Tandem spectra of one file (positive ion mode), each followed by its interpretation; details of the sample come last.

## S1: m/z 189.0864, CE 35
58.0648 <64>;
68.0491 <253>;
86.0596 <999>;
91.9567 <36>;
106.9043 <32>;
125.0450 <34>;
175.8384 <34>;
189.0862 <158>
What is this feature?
Main product ions: 86.0596 C4H8NO+, 68.0491 C4H6N+, 58.0648 C3H8N+. Likely formula C7H12N2O4 ([M+H]+, ion C7H13N2O4+). Class: Carboxylic acids and derivatives. Elutes at 10.5 min.
Possible structures for C7H12N2O4 [M+H]+ (probability): O=C(O)CNC(=O)C1CC(O)CN1, p=46%; none of these, p=54%

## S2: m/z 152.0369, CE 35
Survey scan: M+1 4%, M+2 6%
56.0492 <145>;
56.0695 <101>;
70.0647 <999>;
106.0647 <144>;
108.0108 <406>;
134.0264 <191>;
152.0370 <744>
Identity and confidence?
The ion is C4H10NO3S+. Elutes at 10.5 min.

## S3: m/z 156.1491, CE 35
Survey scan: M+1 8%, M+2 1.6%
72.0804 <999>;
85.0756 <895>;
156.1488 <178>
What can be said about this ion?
Fragment formulas: 85.0756 C4H9N2+, 72.0804 C4H10N+. Likely formula C8H17N3 ([M+H]+, ion C8H18N3+). Elutes at 10.5 min.

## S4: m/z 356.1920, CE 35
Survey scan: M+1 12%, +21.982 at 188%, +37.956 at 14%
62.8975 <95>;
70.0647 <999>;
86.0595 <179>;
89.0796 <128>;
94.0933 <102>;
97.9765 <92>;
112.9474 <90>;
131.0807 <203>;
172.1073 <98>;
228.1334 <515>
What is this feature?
Likely formula C15H25N5O5 ([M+H]+, ion C15H26N5O5+). Class: Polypeptides. Elutes at 10.5 min.

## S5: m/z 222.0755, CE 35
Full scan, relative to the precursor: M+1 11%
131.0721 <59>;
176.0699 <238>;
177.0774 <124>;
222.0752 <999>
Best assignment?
The ion is C11H12NO4+. Elutes at 10.6 min.

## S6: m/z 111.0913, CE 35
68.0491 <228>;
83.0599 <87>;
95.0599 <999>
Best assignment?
Fragment formulas: 95.0599 C5H7N2+, 83.0599 C4H7N2+, 68.0491 C4H6N+. The ion is C6H11N2+. Elutes at 10.7 min.

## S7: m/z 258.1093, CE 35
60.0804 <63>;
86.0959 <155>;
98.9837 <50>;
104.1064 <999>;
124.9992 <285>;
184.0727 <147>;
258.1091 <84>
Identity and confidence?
Assigned ions: 184.0727 C5H15NO4P+, 124.9992 C2H6O4P+, 104.1064 C5H14NO+, 86.0959 C5H12N+. [M+H]+, C8H20NO6P, C[N+](C)(C)CCOP(=O)([O-])OCC(O)CO, Glycero-3-phosphocholine [level 2]. (Lipids and lipid-like molecules / Glycerophospholipids). Elutes at 10.7 min.

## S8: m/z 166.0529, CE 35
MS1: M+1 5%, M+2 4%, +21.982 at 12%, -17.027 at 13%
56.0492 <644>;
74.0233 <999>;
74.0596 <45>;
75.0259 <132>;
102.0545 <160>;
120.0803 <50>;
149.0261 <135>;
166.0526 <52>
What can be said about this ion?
Peaks explained: 102.0545 C4H8NO2+, 74.0233 C2H4NO2+, 56.0492 C3H6N+. Putatively Methionine sulfoxide (C5H11NO3S, [M+H]+): CS(=O)CCC(N)C(=O)O. (Carboxylic acids and derivatives). Elutes at 10.7 min.

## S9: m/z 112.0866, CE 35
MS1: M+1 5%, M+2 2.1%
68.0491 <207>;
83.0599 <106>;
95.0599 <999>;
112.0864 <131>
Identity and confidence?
Assigned ions: 95.0599 C5H7N2+, 83.0599 C4H7N2+, 68.0491 C4H6N+. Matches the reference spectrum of Histamine. Formula C5H9N3, ion [M+H]+, structure C(CN)c1c[nH]cn1. Class: Organic nitrogen compounds > Organonitrogen compounds. Elutes at 10.8 min.

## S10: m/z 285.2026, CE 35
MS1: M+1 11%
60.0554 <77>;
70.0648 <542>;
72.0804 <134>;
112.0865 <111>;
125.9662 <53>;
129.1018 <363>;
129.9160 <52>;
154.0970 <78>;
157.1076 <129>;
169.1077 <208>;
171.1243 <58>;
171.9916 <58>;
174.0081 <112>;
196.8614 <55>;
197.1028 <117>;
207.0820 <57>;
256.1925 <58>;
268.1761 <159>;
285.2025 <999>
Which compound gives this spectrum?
Main product ions: 129.1018 C6H13N2O+, 70.0648 C4H8N+. Likely formula C12H24N6O2 ([M+H]+, ion C12H25N6O2+). Elutes at 10.8 min.
Possible structures for C12H24N6O2 [M+H]+ (probability): NC(N)=NCCCC(N)C(=O)NCC(=O)N1CCCC1 (in silico), p=22%; none of these, p=78%

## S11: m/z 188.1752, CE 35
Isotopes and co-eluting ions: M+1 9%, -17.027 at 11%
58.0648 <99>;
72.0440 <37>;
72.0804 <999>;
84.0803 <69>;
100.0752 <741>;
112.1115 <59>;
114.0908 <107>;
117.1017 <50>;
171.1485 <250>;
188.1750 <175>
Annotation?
Fragments: 171.1485 C9H19N2O+, 114.0908 C6H12NO+, 100.0752 C5H10NO+, 84.0803 C5H10N+, 72.0804 C4H10N+, 58.0648 C3H8N+. [M+H]+, C9H21N3O, CC(=O)NCCCNCCCCN, N1-Acetylspermidine [level 2]. Elutes at 10.9 min.

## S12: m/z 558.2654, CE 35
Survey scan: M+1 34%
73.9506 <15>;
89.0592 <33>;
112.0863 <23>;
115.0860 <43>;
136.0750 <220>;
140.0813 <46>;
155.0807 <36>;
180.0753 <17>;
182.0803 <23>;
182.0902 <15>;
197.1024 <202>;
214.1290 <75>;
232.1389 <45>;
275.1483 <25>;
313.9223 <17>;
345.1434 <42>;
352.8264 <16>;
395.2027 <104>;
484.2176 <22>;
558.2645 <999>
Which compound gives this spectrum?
Likely formula C26H35N7O7 ([M+H]+, ion C26H36N7O7+). Class: Polypeptides. Elutes at 10.9 min.
Possible structures for C26H35N7O7 [M+H]+ (probability): N=C(N)NCCCC(NC(=O)CN)C(=O)NC(Cc1ccc(O)cc1)C(=O)NC(Cc1ccc(O)cc1)C(=O)O (in silico), p=13%; none of these, p=87%

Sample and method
Organism or sample type: Homo sapiens
Acquired on: Obitrap ID-X Tribrid
Method: HILIC, positive ESI, metabolomics
Decomposition stage: Fresh
Material: tibial bone
Time: 2-10 days (fresh, pre-placement)
Clinical group: deceased body donor
Project: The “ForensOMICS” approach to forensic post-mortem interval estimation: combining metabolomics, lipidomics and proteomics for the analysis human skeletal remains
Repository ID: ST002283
